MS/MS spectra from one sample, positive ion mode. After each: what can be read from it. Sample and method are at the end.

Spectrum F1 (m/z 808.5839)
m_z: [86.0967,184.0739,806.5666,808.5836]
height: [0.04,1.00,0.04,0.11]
label: ["C5H12N+","C5H15NO4P+",null,"precursor"]
Which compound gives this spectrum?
C46H83NO8P+; most likely C46H82NO8P as [M+H]+. No structure assigned. Likely class: Glycerophospholipids. (p = 0.93). RT = 965 s

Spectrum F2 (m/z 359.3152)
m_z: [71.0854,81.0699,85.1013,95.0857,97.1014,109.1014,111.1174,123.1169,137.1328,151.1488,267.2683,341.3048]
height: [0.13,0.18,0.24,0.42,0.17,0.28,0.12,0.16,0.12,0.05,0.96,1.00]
label: ["C5H11+","C6H9+","C6H13+","C7H11+","C7H13+","C8H13+","C8H15+","C9H15+","C10H17+","C11H19+","C18H35O+","C21H41O3+"]
Identity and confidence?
C21H42O4, [M+H]+: MG 18:0 or an isomer (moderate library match). (monoacylglycerol). RT = 973 s

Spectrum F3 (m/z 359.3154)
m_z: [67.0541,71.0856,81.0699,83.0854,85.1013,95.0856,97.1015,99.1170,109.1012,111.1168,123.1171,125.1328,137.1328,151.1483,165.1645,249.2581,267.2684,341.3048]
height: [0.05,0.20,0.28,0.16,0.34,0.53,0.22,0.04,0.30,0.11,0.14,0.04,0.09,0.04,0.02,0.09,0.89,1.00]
label: ["C5H7+","C5H11+","C6H9+","C6H11+","C6H13+","C7H11+","C7H13+","C7H15+","C8H13+","C8H15+","C9H15+","C9H17+","C10H17+","C11H19+","C12H21+","C18H33+","C18H35O+","C21H41O3+"]
Annotation?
C21H42O4, [M+H]+: MG 18:0 or an isomer (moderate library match). Branching and the place of the chain on the backbone are not determined. Class: monoacylglycerol. RT = 975 s

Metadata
Organism or sample type: Mus musculus
Mass spectrometer: impact II
Preparation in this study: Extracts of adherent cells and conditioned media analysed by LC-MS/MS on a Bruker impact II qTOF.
Material: conditioned medium
Strain: LA-4
Time: 0 h post exposure
Title: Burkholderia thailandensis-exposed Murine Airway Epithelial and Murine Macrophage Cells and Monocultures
